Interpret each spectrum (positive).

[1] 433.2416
strong (>30%): 125.0958 [C8H13O+] 189.1112 [C9H17O4+] 227.1265 [C12H19O4+] 245.1371 [C12H21O5+]
medium (5-30%): 83.0865 [C6H11+] 97.1013 [C7H13+] 107.0862 [C8H11+] 135.0799 [C9H11O+] 153.0897 [C9H13O2+] 171.1010 [C9H15O3+] 228.1299 246.1399 397.2193 [C21H33O7+ (loss of 2 H2O)] 415.2303 [C21H35O8+ (loss of H2O)]
weak (<5%): 109.1021 [C8H13+] 124.0853 126.0986 143.1067 [C8H15O2+] 190.1143 215.0249 245.1030 416.2369
Best ion formula, uncertain: C21H37O9+. RT 4.9 min.

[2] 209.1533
strong (>30%): 105.0340 [C7H5O+] 149.0599
medium (5-30%): 77.0398 [C6H5+] 93.0703 [C7H9+] 95.0504 [C6H7O+] 99.0453 [C5H7O2+] 105.0703 [C8H9+] 107.0886 133.1001 [C10H13+ (loss of C3H8O2)] 135.1165 [C10H15+ (loss of C3H6O2)]
weak (<5%): 71.0531 79.0550 81.0695 91.0549 [C7H7+] 97.0631 106.0365 119.0845 123.0763 197.0099
The ion is C13H21O2+. (p = 0.99). RT 4.4 min.

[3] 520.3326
strong (>30%): 89.0604 [C4H9O2+] 133.0861 [C6H13O3+] 177.1118 [C8H17O4+]
medium (5-30%): 134.0889 221.1362 [C10H21O5+] 503.3050 [C22H47O12+ (loss of NH3)]
weak (<5%): 87.0443 [C4H7O2+] 90.0648 107.0711 131.0698 [C6H11O3+] 175.0981 [C8H15O4+] 178.1149 181.0469 265.1428 267.1556 337.1014 504.3079 520.3319 [C22H50NO12+ (precursor)]
Level 3: C22H46O12 | [M+NH4]+ | undecaethylene glycol or isomer | OCCOCCOCCOCCOCCOCCOCCOCCOCCOCCOCCO. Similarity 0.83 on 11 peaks. RT 3.2 min.

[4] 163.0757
strong (>30%): 77.0406 105.0348 [C7H5O+ (loss of C3H6O)]
medium (5-30%): 95.0491 [C6H7O+ (loss of C4H4O)] 100.9915 105.0037 119.0008 137.0119
weak (<5%): 145.0212
The ion is C10H11O2+. (p = 0.91). RT 3.7 min.
Candidates, with the chance of each: Benzoylacetone, CC(=O)CC(=O)c1ccccc1 as [M+H]+: 0.30; 2-hydroxypropyl benzoate, CC(O)COC(=O)c1ccccc1 as [M+H-H2O]+: 0.05; Allyl benzoate, C=CCOC(=O)c1ccccc1 as [M+H]+: 0.03; other: 0.62

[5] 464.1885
strong (>30%): 149.0222 [C8H5O3+] 149.0588 [C9H9O2+]
medium (5-30%): 105.0336 [C7H5O+] 150.0628 193.0846 [C11H13O3+]
weak (<5%): 150.0251 193.0497 233.0764 243.0591 277.0648 381.0925
Ion C23H30NO9+, likely [M+NH4]+ of C23H26O9; structure open. (p = 0.99). RT 5.1 min.
Candidates for C23H26O9 [M+NH4]+, with the chance of each: O=C(OCCOCCOC(=O)c1ccccc1C(=O)OCCOCCO)c1ccccc1 (in silico): 0.23; other: 0.77

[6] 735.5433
strong (>30%): 117.0918 [C6H13O2+] 184.0743
medium (5-30%): 87.0452 [C4H7O2+] 99.0819 [C6H11O+] 108.0870 115.0777 137.1083 157.1259 166.1292 175.1347 185.0804 233.1734 617.5167 731.4534 732.4603 733.4700
weak (<5%): 125.0028 159.1408 176.1391 367.2720 425.3135 554.5174
The ion is C42H76N2O6P+. (p = 0.90). RT 9.5 min.

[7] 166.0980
strong (>30%): 124.0867 [C6H10N3+ (loss of C2H2O)]
medium (5-30%): 83.0613 [C4H7N2+ (loss of C4H5NO)] 107.0602 [C6H7N2+ (loss of C2H5NO)] 123.0908 [C7H11N2+ (loss of HNCO)] 125.0854 148.0884 [C8H10N3+ (loss of H2O)]
weak (<5%): 109.0750 118.9677 122.0900 135.0929 166.0996
Ion C8H12N3O+, likely [M+H]+ of C8H11N3O; structure open. (p = 0.95). RT 12.1 min.
Candidates for C8H11N3O [M+H]+, with the chance of each: N-(4,6-dimethylpyrimidin-2-yl)acetamide, CC(=O)Nc1nc(C)cc(C)n1: 0.05; N-(2,5-dimethylpyrimidin-4-yl)acetamide, CC(=O)Nc1nc(C)ncc1C (in silico): 0.05; other: 0.90

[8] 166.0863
strong (>30%): 103.0542 [C8H7+ (loss of CH5NO2)] 120.0812 [C8H10N+ phenylalanine immonium]
medium (5-30%): 79.0555 [C6H7+ (*c1ccccc1)] 84.9611 91.0546 [C7H7+ benzyl/tropylium] 93.0699 [C7H9+ (*Cc1ccccc1)] 104.0584 105.0419 121.0850
weak (<5%): 77.0408 95.0490 109.0675
[M+H]+, C9H11NO2, NC(Cc1ccccc1)C(=O)O, Phenylalanine [level 2]. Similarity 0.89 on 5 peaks. RT 0.5 min.

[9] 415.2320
strong (>30%): 97.1017 [C7H13+] 125.0959 [C8H13O+] 171.1016 [C9H15O3+] 189.1119 [C9H17O4+] 227.1268 [C12H19O4+] 415.2299 [C21H35O8+ (precursor)]
medium (5-30%): 81.0713 [C6H9+] 83.0866 [C6H11+] 107.0862 [C8H11+] 126.0996 131.0873 [C10H11+] 133.1022 [C10H13+] 135.0813 [C9H11O+] 143.1079 [C8H15O2+] 149.0604 [C9H9O2+] 153.0910 [C9H13O2+] 190.1198 215.0271 247.0885 259.0918 260.0995 261.1068
The ion is C21H35O8+. (p = 0.96). RT 4.8 min.

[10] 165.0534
strong (>30%): 105.0342 [C7H5O+ (loss of C2H4O2)] 121.0282 [C7H5O2+ (loss of C2H4O)]
medium (5-30%): 65.0391 [C5H5+] 77.0383 [C6H5+ (loss of C3H4O3)] 84.9604 95.0499 [C6H7O+ (loss of C3H2O2)] 100.9919 106.0360 111.0444 [C6H7O2+ (loss of C3H2O)] 122.0311 165.0533 [C9H9O3+ (precursor)]
The ion is C9H9O3+. (p = 0.99). RT 5.1 min.

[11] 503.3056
strong (>30%): 89.0601 [C4H9O2+] 133.0863 [C6H13O3+] 177.1131 [C8H17O4+]
medium (5-30%): 131.0701 [C6H11O3+] 134.0887 251.1263 261.1088 263.1240 265.1386 267.1566 285.0695 291.1188 295.1527
weak (<5%): 87.0456 [C4H7O2+] 90.0605 107.0689 [C4H11O3+] 117.0908 [C6H13O2+] 178.1167 215.0219 247.0927 293.0930 318.1085
Tentative: undecaethylene glycol (C22H46O12, [M+H]+), OCCOCCOCCOCCOCCOCCOCCOCCOCCOCCOCCO, or a close isomer. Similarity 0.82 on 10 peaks. RT 3.2 min.

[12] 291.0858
strong (>30%): 123.0430 [C7H7O2+] 139.0388 [C7H7O3+] 147.0434 [C9H7O2+]
medium (5-30%): 95.0478 [C6H7O+] 119.0500 [C8H7O+] 140.0410 149.0608 151.0401 [C8H7O3+] 161.0589 [C10H9O2+] 165.0567 179.0692 [C10H11O3+] 207.0654 [C11H11O4+ (loss of C4H4O2)] 215.0228
weak (<5%): 189.0546 [C11H9O3+] 217.0728
epicatechin, C15H14O6, [M+H]+, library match (level 2). SMILES Oc1cc(O)c2c(c1)OC(c1ccc(O)c(O)c1)C(O)C2 The spectrum does not separate it from 3`,4,4`,5,7-Pentahydroxyflavan (Oc1cc(O)c2c(c1)OC(c1ccc(O)c(O)c1)CC2O). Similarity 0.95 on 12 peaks. RT 1.6 min.

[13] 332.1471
strong (>30%): 105.0342 [C7H5O+ benzoyl] 149.0597 [C9H9O2+ (*CCOC(=O)c1ccccc1)]
medium (5-30%): 150.0635
weak (<5%): 106.0371
C18H18O5, seen as [M+NH4]+; assigned to Diethylene glycol dibenzoate, O=C(OCCOCCOC(=O)c1ccccc1)c1ccccc1. (p = 0.97). RT 1.7 min.
Candidates for C18H18O5 [M+NH4]+, with the chance of each: Diethylene glycol dibenzoate, O=C(OCCOCCOC(=O)c1ccccc1)c1ccccc1: 0.97; other: 0.03

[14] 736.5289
strong (>30%): 184.0756 [C12H10NO+] 556.4684 557.4694
medium (5-30%): 133.0898 142.0862 [C7H12NO2+] 154.0895 172.1002 190.1121 208.1198 215.1295 [C11H19O4+] 365.1441 538.4611 539.4602 558.4589 [C32H65NO4P+] 574.4812 [C36H64NO4+] 575.4861 733.4751 734.4723 734.5188 736.5357 [C42H75NO7P+ (precursor)]
[M+H]+ of PC O-34:6, C42H74NO7P (rule-based lipid annotation). RT 8.3 min.

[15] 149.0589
strong (>30%): 95.0484 [C6H7O+ (loss of C3H2O)] 105.0341 [C7H5O+ (loss of C2H4O)]
medium (5-30%): 77.0386 [C6H5+ (loss of C3H4O2)] 106.0385 149.0600 [C9H9O2+ (precursor)]
weak (<5%): 96.0518
The ion is C9H9O2+. Possibly formed in the source. (p = 0.99). RT 5.1 min.

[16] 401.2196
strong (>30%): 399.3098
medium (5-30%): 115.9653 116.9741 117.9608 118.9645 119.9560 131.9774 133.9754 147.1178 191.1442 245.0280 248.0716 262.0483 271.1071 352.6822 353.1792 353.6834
Unknown. RT 11.4 min.

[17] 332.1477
strong (>30%): 149.0593 [C9H9O2+ (*CCOC(=O)c1ccccc1)]
medium (5-30%): 105.0336 [C7H5O+ benzoyl] 150.0620 167.0682 [C9H11O3+ (*OCCOC(=O)c1ccccc1)]
weak (<5%): 106.0376 137.0591
C18H18O5, seen as [M+NH4]+; assigned to Diethylene glycol dibenzoate, O=C(OCCOCCOC(=O)c1ccccc1)c1ccccc1. (p = 0.97). RT 2.3 min.
Candidates for C18H18O5 [M+NH4]+, with the chance of each: Diethylene glycol dibenzoate, O=C(OCCOCCOC(=O)c1ccccc1)c1ccccc1: 0.97; other: 0.03

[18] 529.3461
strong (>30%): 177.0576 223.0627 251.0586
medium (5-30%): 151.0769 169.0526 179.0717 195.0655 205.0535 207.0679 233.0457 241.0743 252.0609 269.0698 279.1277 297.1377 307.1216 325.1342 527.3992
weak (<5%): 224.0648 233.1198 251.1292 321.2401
Not annotated. RT 8.4 min.

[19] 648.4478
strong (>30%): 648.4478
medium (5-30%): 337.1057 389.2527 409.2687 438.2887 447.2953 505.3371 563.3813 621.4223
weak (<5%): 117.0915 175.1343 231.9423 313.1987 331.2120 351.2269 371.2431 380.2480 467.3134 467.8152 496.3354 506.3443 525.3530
No annotation. RT 11.0 min.

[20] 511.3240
strong (>30%): 267.1562
medium (5-30%): 265.1390 [C13H22NaO4+] 268.1597
weak (<5%): 217.0748 235.0872 266.1454 269.1639
The ion is C26H48NaO8+. (p = 0.98). RT 3.1 min.

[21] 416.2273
strong (>30%): 123.1173 [C9H15+] 202.1070 [C9H16NO4+] 216.1224 [C10H18NO4+]
medium (5-30%): 81.0710 [C6H9+] 99.0447 [C5H7O2+] 102.0918 [C5H12NO+] 115.0389 [C5H7O3+] 145.0499 [C6H9O4+] 159.0658 [C7H11O4+] 203.1092 217.1267 228.1241 [C11H18NO4+] 242.1408 [C12H20NO4+] 416.2258 [C20H34NO8+ (precursor)]
weak (<5%): 84.0816 [C5H10N+] 89.0599 [C4H9O2+] 101.0247 124.1211 133.0868 162.0751 176.0932 [C7H14NO4+] 233.0799
Ion C20H34NO8+, likely [M+H]+ of C20H33NO8; structure open. (p = 0.95). RT 2.9 min.

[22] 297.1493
strong (>30%): 107.0496 [C7H7O+] 135.0445 [C8H7O2+] 225.0918 [C15H13O2+ (loss of C4H8O)]
medium (5-30%): 91.0557 [C7H7+] 105.0433 105.0708 [C8H9+] 108.0544 119.0507 [C8H7O+] 120.0573 129.0707 [C10H9+] 131.0869 [C10H11+] 133.0653 [C9H9O+] 137.0588 [C8H9O2+] 144.0939 179.0024 197.0105 197.0568 211.0758 [C14H11O2+ (loss of C5H10O)] 215.0246 226.0974 227.1070 [C15H15O2+ (loss of C4H6O)] 237.0907 [C16H13O2+ (loss of C3H8O)]
The ion is C19H21O3+. (p = 0.96). RT 4.1 min.

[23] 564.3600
strong (>30%): 89.0605 [C4H9O2+] 133.0861 [C6H13O3+] 177.1118 [C8H17O4+]
medium (5-30%): 87.0446 [C4H7O2+] 134.0898 178.1154 217.1549 221.1367 [C10H21O5+] 267.1594 307.1532 319.1053 323.1474 337.1056 365.1356 547.3310 [C24H51O13+ (loss of NH3)] 564.3592 [C24H54NO13+ (precursor)]
weak (<5%): 131.0694 [C6H11O3+] 175.0959 [C8H15O4+] 265.1625 [C12H25O6+] 308.1578 321.1280 548.3386
Formula C24H50O13, ion [M+NH4]+. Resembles dodecaethylene glycol (C(COCCOCCOCCOCCOCCO)OCCOCCOCCOCCOCCOCCO) but not peak for peak; possibly an isomer. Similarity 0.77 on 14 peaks. RT 3.3 min.

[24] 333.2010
strong (>30%): 149.0580
medium (5-30%): 105.0330 [C7H5O+] 150.0601 215.0201 229.0722 247.0802 331.1819 333.1968
weak (<5%): 77.0422 106.0363 245.0682 285.0984 287.1072 294.2397
The ion is C18H30NaO4+. This ion alone may not settle the call. (p = 0.94). RT 5.9 min.

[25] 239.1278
strong (>30%): 105.0340 [C7H5O+]
medium (5-30%): 77.0390 [C6H5+] 95.0507 [C6H7O+] 106.0388 136.0732 147.0326 163.0753 [C10H11O2+ (loss of C3H8O2)] 165.0422 173.0127 174.9893 191.0243
Ion C13H19O4+, likely [M+H]+ of C13H18O4; structure open. (p = 0.97). RT 0.4 min.
Candidates for C13H18O4 [M+H]+, with the chance of each: 1-(2-hydroxypropoxy)propan-2-yl benzoate, CC(O)COCC(C)OC(=O)c1ccccc1: 0.12; 3-(3-hydroxypropoxy)propyl benzoate, O=C(OCCCOCCCO)c1ccccc1: 0.09; 2-(2-hydroxypropoxy)propyl benzoate, CC(O)COC(C)COC(=O)c1ccccc1: 0.08; 1-(1-hydroxypropan-2-yloxy)propan-2-yl benzoate, CC(CO)OCC(C)OC(=O)c1ccccc1: 0.05; 2-(1-hydroxypropan-2-yloxy)propyl benzoate, CC(CO)OC(C)COC(=O)c1ccccc1: 0.04; other: 0.62

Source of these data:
Source: Homo sapiens
Instrument: maXis
Preparation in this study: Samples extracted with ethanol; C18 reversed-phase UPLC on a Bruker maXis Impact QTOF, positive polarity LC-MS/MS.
Clinical group: healthy late preterm infant
Method: C18 RP-UPLC maXis Impact positive mode
Material: oral cavity swab
Accession: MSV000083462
